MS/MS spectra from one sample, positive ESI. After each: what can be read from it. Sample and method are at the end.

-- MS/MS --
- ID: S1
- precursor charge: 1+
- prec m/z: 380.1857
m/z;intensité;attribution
237.127;5;
249.127;6;C18H17O+
265.123;10;C18H17O2+
277.159;21;C20H21O+
278.162;5;
290.154;18;C20H20NO+
292.170;6;C20H22NO+
300.138;6;
302.154;17;C21H20NO+
305.154;27;C21H21O2+
306.157;8;
318.150;13;C21H20NO2+
319.159;4;
320.165;100;C21H22NO2+
321.169;27;
328.134;5;C22H18NO2+
333.136;22;C21H19NO3+•
334.140;6;
348.160;39;C22H22NO3+
349.164;10;
365.163;5;
380.186;52;C23H26NO4+ (precursor)
ID: Ion formula probably C23H26NO4+. It comes off at 10.5 min.

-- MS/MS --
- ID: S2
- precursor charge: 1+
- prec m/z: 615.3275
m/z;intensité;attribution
114.092;1;
134.097;100;C9H12N+
135.100;9;
141.114;2;
185.133;1;
213.127;1;
234.149;16;C14H20NO2+
235.153;2;
240.268;2;
254.139;1;
262.144;15;C15H20NO3+
263.147;3;
ID: The ion is C33H47N2O9+. This ion alone may not settle the call. It comes off at 10.8 min.

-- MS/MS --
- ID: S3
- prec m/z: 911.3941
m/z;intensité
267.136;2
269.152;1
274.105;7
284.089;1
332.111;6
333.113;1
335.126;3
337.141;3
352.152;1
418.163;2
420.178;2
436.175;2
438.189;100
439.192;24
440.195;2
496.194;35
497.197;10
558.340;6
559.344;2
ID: Unassigned. It comes off at 10.5 min.

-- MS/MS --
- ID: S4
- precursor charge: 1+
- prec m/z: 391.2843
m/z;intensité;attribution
71.086;6;
101.060;4;
109.102;4;C8H13+
145.101;24;C11H13+
147.117;4;C11H15+
149.023;42;C8H5O3+
149.132;10;C11H17+
199.148;5;C15H19+
201.164;5;C15H21+
213.164;5;C16H21+
215.179;11;C16H23+
245.154;6;C16H21O2+
309.258;100;C23H33+
310.261;27;
319.242;8;C24H31+
327.268;5;
337.252;24;C24H33O+
338.256;7;
355.263;58;C24H35O2+
356.266;17;
373.274;9;C24H37O3+
376.259;28;
ID: Tentative: 12-Ketolithocholic acid (C24H38O4, [M+H]+), CC(CCC(=O)O)C1CCC2C3CCC4CC(O)CCC4(C)C3CC(=O)C12C, or a close isomer. (Steroids and steroid derivatives). It comes off at 10.6 min.

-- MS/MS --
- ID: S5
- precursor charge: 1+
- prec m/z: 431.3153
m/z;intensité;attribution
89.061;19;
107.086;18;C8H11+
109.102;21;C8H13+
115.076;18;C6H11O2+
129.055;68;C6H9O3+
135.117;25;C10H15+
147.117;17;C11H15+
159.117;19;C12H15+
161.132;18;C12H17+
185.133;27;C14H17+
211.149;20;C16H19+
213.128;29;C15H17O+
215.180;25;C16H23+
229.159;21;C16H21O+
241.122;28;
321.258;82;C24H33+
322.261;24;
336.241;18;
337.248;20;
339.269;100;C24H35O+
340.272;24;
431.316;61;C27H43O4+ (precursor)
ID: The ion is C27H43O4+. Class: Steroids and steroid derivatives. It comes off at 10.5 min.
Chance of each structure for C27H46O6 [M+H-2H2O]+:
  CC(CCC(=O)OCC(O)CO)C1CCC2C3CCC4CC(O)CCC4(C)C3CC(O)C12C (in silico) (7%)
  CC(CCC(=O)OCC(O)CO)C1CCC2C3C(O)CC4CC(O)CCC4(C)C3CCC12C (in silico) (4%)
  other (89%)

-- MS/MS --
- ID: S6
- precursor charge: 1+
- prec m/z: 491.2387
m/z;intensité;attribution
55.019;38;C3H3O+
157.101;39;C12H13+
185.097;30;C13H13O+
185.133;67;C14H17+
211.112;37;C15H15O+
213.128;55;C15H17O+
237.128;43;C17H17O+
239.107;40;C16H15O2+
241.122;31;C16H17O2+
253.122;26;C17H17O2+
263.106;29;
265.122;100;C18H17O2+
281.118;42;C18H17O3+
318.149;90;
319.130;71;C16H19N2O5+
336.159;55;C18H24O6+•
346.144;42;C22H20NO3+
364.155;49;C22H22NO4+
382.165;25;C22H24NO5+
453.225;49;C22H33N2O8+
454.229;37;
489.202;37;
ID: Ion C25H35N2O8+, likely [M+NH4]+ of C25H31NO8; structure open. It comes off at 10.5 min.
Chance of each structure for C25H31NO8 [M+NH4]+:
  CC=C(C=C(C)C=C(C)C=CC=C(C)C(=O)C12OC1C(O)(CCOC(C)=O)NC2=O)C(=O)OC (in silico) (12%)
  other (88%)

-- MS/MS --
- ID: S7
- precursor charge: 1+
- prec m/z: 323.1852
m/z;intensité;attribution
59.050;2;
73.066;5;C4H9O+
83.050;2;
95.050;2;
101.061;3;
105.071;100;C8H9+
106.074;10;
111.045;8;C6H7O2+
121.065;1;
129.055;31;C6H9O3+
130.058;2;
141.091;14;C8H13O2+
142.094;1;
151.112;1;
183.102;2;
191.035;1;
201.112;4;
209.132;2;
233.081;1;
237.128;3;
265.122;7;
293.117;3;
ID: Ion C18H27O5+, likely [M+H]+ of C18H26O5; structure open. It comes off at 10.6 min.

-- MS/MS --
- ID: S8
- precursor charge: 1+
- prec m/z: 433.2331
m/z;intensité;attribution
89.061;31;
115.076;16;C6H11O2+
133.086;16;
135.081;35;C9H11O+
157.101;26;C12H13+
165.055;21;C9H9O3+
185.096;15;C13H13O+
185.133;34;C14H17+
209.117;30;
213.128;100;C15H17O+
214.131;24;
241.122;60;C16H17O2+
245.154;17;C16H21O2+
263.107;39;
265.123;23;
273.149;31;C17H21O3+
318.149;20;C21H20NO2+
320.165;15;C21H22NO2+
336.160;15;C21H22NO3+
338.177;27;C21H24NO3+
366.171;21;C22H24NO4+
391.042;17;
ID: Ion C23H33N2O6+, likely [M+NH4]+ of C23H29NO6; structure open. It comes off at 10.8 min.

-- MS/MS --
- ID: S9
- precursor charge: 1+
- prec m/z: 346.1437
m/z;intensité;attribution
105.070;8;C8H9+
115.076;14;C6H11O2+
165.091;12;C10H13O2+
237.127;10;C17H17O+
263.107;100;C18H15O2+
264.110;21;
265.122;26;C18H17O2+
266.125;7;
273.040;13;
273.127;6;
275.140;6;
288.137;7;
290.154;20;C20H20NO+
300.138;6;
302.153;7;
303.050;10;
303.125;14;C20H17NO2+•
318.149;65;C21H20NO2+
319.153;12;
320.166;10;
331.121;17;C21H17NO3+•
346.144;50;C22H20NO3+ (precursor)
ID: The ion is C22H20NO3+. This ion alone may not settle the call. It comes off at 10.8 min.

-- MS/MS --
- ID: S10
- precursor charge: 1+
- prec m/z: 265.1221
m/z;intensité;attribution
135.081;4;
167.085;3;
179.086;7;C14H11+
193.102;3;
194.109;17;C15H14+•
195.115;6;
204.094;5;
207.117;4;
209.133;87;C16H17+
210.136;16;
219.117;11;C17H15+
222.104;16;C16H14O+•
223.077;4;
223.110;4;
235.113;4;C17H15O+
237.127;100;C17H17O+
238.131;19;
239.143;4;
250.099;25;C17H14O2+•
251.103;5;
263.107;25;
265.123;76;C18H17O2+ (precursor)
ID: The ion is C18H17O2+. It comes off at 10.7 min.

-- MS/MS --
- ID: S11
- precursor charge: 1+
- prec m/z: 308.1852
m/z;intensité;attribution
73.066;3;
76.040;1;
86.097;2;
105.071;2;
132.102;2;
134.097;90;C9H12N+
135.100;9;
135.116;1;
149.133;1;
180.102;1;
208.134;100;C12H18NO2+
209.137;15;
234.149;1;
237.127;1;
241.135;1;
243.124;1;
250.140;1;
252.129;3;
261.135;1;
265.122;2;
ID: Ion C17H26NO4+, likely [M+H]+ of C17H25NO4; structure open. Class: Carboxylic acids and derivatives. It comes off at 10.4 min.

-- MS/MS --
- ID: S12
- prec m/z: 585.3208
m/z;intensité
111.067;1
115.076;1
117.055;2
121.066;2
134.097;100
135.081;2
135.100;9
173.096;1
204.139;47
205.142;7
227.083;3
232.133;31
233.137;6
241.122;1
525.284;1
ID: No annotation. It comes off at 10.9 min.

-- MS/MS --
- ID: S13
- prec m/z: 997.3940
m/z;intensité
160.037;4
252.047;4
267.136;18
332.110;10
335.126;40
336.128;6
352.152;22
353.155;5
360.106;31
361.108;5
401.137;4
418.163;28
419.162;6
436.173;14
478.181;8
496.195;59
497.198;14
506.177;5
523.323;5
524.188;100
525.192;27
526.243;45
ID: Unassigned. It comes off at 10.9 min.

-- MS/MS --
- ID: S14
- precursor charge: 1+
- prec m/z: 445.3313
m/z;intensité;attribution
73.066;25;C4H9O+
101.061;27;C5H9O2+
127.076;40;C7H11O2+
185.133;19;C14H17+
199.149;19;C15H19+
209.133;27;C16H17+
211.148;19;C16H19+
213.128;17;C15H17O+
213.164;23;C16H21+
227.144;23;C16H19O+
241.122;24;C16H17O2+
245.154;27;C16H21O2+
255.138;75;
283.133;34;
319.243;38;
337.253;77;
338.256;21;
355.263;100;C24H35O2+
356.267;31;
427.321;73;C28H43O3+
428.325;21;
445.331;78;C28H45O4+ (precursor)
ID: The ion is C28H45O4+. Class: Steroids and steroid derivatives. It comes off at 10.8 min.

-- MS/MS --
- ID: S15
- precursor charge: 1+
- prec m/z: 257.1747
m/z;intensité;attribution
69.071;9;C5H9+
81.071;41;C6H9+
83.086;14;C6H11+
95.086;31;C7H11+
97.066;7;C6H9O+
101.060;7;C5H9O2+
105.071;9;C8H9+
107.086;11;C8H11+
109.102;9;C8H13+
115.076;12;C6H11O2+
119.086;13;C9H11+
121.102;18;C9H13+
123.081;19;C8H11O+
127.076;7;C7H11O2+
135.117;8;C10H15+
137.133;16;C10H17+
151.148;25;C11H19+
161.133;72;C12H17+
162.136;9;
179.143;100;C12H19O+
180.147;14;
197.154;24;C12H21O2+
ID: Ion C14H25O4+, likely [M+H]+ of C14H24O4; structure open. It comes off at 10.6 min.

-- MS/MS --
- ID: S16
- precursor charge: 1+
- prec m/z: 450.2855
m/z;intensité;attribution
57.071;2;
73.066;2;
74.097;8;
75.045;1;
101.060;5;C5H9O2+
135.081;34;C9H11O+
136.084;3;
173.096;2;
191.107;2;
209.118;100;C12H17O3+
210.121;14;
213.128;2;
227.084;1;
239.106;1;
265.123;1;
265.180;16;C16H25O3+
266.184;3;
281.117;1;
283.132;1;
300.139;1;
376.260;1;
392.274;1;
ID: Ion C25H40NO6+, likely [M+NH4]+ of C25H36O6; structure open. Class: Benzene and substituted derivatives. It comes off at 10.7 min.
Chance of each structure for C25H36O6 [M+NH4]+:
  CCCCOCC(O)COc1ccc(C(C)(C)c2ccc(OCC(O)CO)cc2)cc1 (46%)
  other (54%)

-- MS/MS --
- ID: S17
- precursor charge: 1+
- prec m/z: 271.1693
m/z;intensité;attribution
71.087;9;C5H11+
81.071;5;C6H9+
86.097;7;
101.060;6;C5H9O2+
132.102;7;
145.101;7;C11H13+
155.070;25;
183.117;26;C14H15+
185.133;7;C14H17+
191.107;7;C12H15O2+
197.133;20;C15H17+
211.112;10;C15H15O+
213.128;17;C15H17O+
225.164;100;C17H21+
226.167;21;
227.180;7;C17H23+
229.122;10;C15H17O2+
241.122;23;C16H17O2+
243.138;8;C16H19O2+
243.175;6;C17H23O+
253.159;7;C18H21O+
271.170;48;C18H23O2+ (precursor)
ID: The ion is C18H23O2+. It comes off at 10.6 min.

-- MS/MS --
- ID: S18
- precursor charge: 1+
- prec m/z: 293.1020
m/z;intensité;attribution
95.087;1;
105.071;12;C8H9+
111.045;2;
145.102;2;
151.112;2;
177.055;12;C10H9O3+
177.091;17;C11H13O2+
178.059;1;
178.095;2;
191.034;45;C10H7O4+
192.038;5;
199.112;2;
205.050;28;C11H9O4+
205.086;21;C12H13O3+
206.053;3;
206.090;3;
215.071;2;
233.081;100;C13H13O4+
234.084;17;
235.087;2;
251.091;4;C13H15O5+
265.123;2;
ID: Ion C15H17O6+, likely [M+H]+ of C15H16O6; structure open. It comes off at 10.9 min.

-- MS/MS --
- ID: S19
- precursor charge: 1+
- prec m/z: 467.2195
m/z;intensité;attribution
73.066;6;C4H9O+
107.049;1;
135.081;42;C9H11O+
136.084;3;
161.096;7;C11H13O+
173.096;4;
191.107;3;
209.117;12;C12H17O3+
227.083;100;C12H16ClO2+
228.087;13;
229.080;23;
281.175;1;
300.138;3;
302.154;3;
318.149;6;
320.165;3;
328.134;5;
336.160;3;
336.242;1;
346.144;3;
353.248;1;
364.155;3;
ID: Ion C25H36ClO6+, likely [M+H]+ of C25H35ClO6; structure open. Class: Benzene and substituted derivatives. It comes off at 10.5 min.
Chance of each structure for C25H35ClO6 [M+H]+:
  CC(C)(c1ccc(OCC(O)CCl)cc1)c1ccc(OCC(O)COCCCCO)cc1 (16%)
  CCOCCOCC(O)COc1ccc(C(C)(C)c2ccc(OCC(O)CCl)cc2)cc1 (in silico) (3%)
  COCC(C)OCC(O)COc1ccc(C(C)(C)c2ccc(OCC(O)CCl)cc2)cc1 (in silico) (3%)
  other (78%)

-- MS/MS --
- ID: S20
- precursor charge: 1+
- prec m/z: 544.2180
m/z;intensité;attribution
86.061;8;C4H8NO+
101.061;17;C5H9O2+
115.076;9;C6H11O2+
152.034;9;C7H6NO3+
165.055;23;C9H9O3+
170.045;10;C7H8NO4+
183.117;20;C14H15+
185.133;32;C14H17+
211.112;100;C15H15O+
212.117;22;
213.128;20;C15H17O+
239.106;22;C16H15O2+
241.122;9;C16H17O2+
275.143;11;C20H19O+
318.149;23;C21H20NO2+
319.134;11;C21H19O3+
336.160;22;C21H22NO3+
346.145;14;C22H20NO3+
364.154;18;C22H22NO4+
378.169;11;C20H26O7+•
484.198;9;C26H30NO8+
542.345;25;
ID: Ion C28H34NO10+, likely [M+H]+ of C28H33NO10; structure open. It comes off at 10.6 min.

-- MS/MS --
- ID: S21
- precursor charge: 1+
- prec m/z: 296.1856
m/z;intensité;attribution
67.055;8;C5H7+
71.087;14;C5H11+
81.071;12;C6H9+
95.086;13;C7H11+
99.081;19;C6H11O+
105.071;10;C8H9+
109.102;9;C8H13+
133.102;100;C10H13+
134.105;13;
135.081;9;C9H11O+
143.086;9;C11H11+
147.117;10;C11H15+
159.117;8;C12H15+
161.096;62;C11H13O+
162.100;8;
187.112;12;C13H15O+
189.091;66;
190.095;9;
193.123;8;C12H17O2+
201.128;31;C14H17O+
221.117;18;C13H17O3+
237.127;8;
ID: Ion C16H26NO4+, likely [M+NH4]+ of C16H22O4; structure open. It comes off at 10.5 min.

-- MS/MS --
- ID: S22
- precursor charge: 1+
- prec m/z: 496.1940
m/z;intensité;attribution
135.081;12;C9H11O+
147.006;2;C6H4NaO3+
154.048;9;C5H9NNaO3+
173.096;3;C12H13O+
252.048;5;C9H11NNaO6+
267.136;9;C16H20NaO2+
332.111;44;C15H19NNaO6+
333.115;7;
335.125;12;C19H20NaO4+
336.129;4;
337.251;3;
352.151;4;
355.263;8;
401.136;5;
418.162;24;C23H25NNaO5+
419.164;6;
427.321;10;
436.173;14;
450.192;2;C24H29NNaO6+
466.151;5;C23H25NNaO8+
478.184;3;C25H29NNaO7+
496.194;100;C25H31NNaO8+ (precursor)
ID: Ion C25H31NNaO8+, likely [M+Na]+ of C25H31NO8; structure open. It comes off at 10.5 min.
Chance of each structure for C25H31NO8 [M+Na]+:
  CC=C(C=C(C)C=C(C)C=CC=C(C)C(=O)C12OC1C(O)(CCOC(C)=O)NC2=O)C(=O)OC (in silico) (8%)
  CC=C(C=C(C)C=C(C)C=CC=C(C)C(=O)C1(O)C(=O)NC2(CCOC(C)=O)OC21)C(=O)OC (in silico) (3%)
  other (89%)

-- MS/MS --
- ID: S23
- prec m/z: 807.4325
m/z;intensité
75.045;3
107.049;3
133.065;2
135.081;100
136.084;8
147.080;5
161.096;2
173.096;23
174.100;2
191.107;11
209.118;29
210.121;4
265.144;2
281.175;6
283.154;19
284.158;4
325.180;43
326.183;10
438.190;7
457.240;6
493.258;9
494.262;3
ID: No confident match or formula. It comes off at 10.7 min.

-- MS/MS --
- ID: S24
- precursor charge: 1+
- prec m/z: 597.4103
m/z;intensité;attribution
115.076;34;C6H11O2+
121.065;28;C8H9O+
130.087;19;C6H12NO2+
173.096;10;
213.127;10;
267.136;12;C13H19N2O4+
319.243;17;C24H31+
337.253;52;
338.257;12;
394.275;10;
412.284;19;C23H40O6+•
436.173;11;
466.331;100;
467.334;34;
484.342;59;
485.345;20;
526.218;12;
526.352;27;C29H50O8+•
527.353;12;
544.364;21;C32H50NO6+
562.374;35;C32H52NO7+
563.377;14;
ID: Ion C32H57N2O8+, likely [M+NH4]+ of C32H53NO8; structure open. Class: Steroids and steroid derivatives. It comes off at 10.4 min.

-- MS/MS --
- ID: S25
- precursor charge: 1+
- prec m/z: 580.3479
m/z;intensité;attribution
73.066;19;C4H9O+
101.061;7;C5H9O2+
115.076;100;C6H11O2+
116.079;6;
117.055;35;C5H9O3+
135.081;66;C9H11O+
136.084;5;
161.096;11;C11H13O+
173.096;40;C12H13O+
174.099;6;
189.113;8;C9H17O4+
191.107;37;C12H15O2+
192.110;5;
209.118;60;C12H17O3+
210.121;8;
213.128;5;C15H17O+
251.128;5;C14H19O4+
263.164;19;C16H23O3+
279.195;4;C17H27O3+
281.175;31;C16H25O4+
282.178;6;
335.239;5;
ID: Ion C31H50NO9+, likely [M+NH4]+ of C31H46O9; structure open. Class: Benzene and substituted derivatives. It comes off at 10.8 min.

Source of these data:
Source: Fusarium fujikuroi
MS platform: Q Exactive
Study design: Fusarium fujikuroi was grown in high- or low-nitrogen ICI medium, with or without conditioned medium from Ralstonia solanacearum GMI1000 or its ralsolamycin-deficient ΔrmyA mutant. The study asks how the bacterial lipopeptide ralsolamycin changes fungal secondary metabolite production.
Medium: low-nitrogen ICI medium (6 mM NH4NO3)
Material: culture extract
Treatment: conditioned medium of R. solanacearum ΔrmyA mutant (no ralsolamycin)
Project: Fusarium
Repository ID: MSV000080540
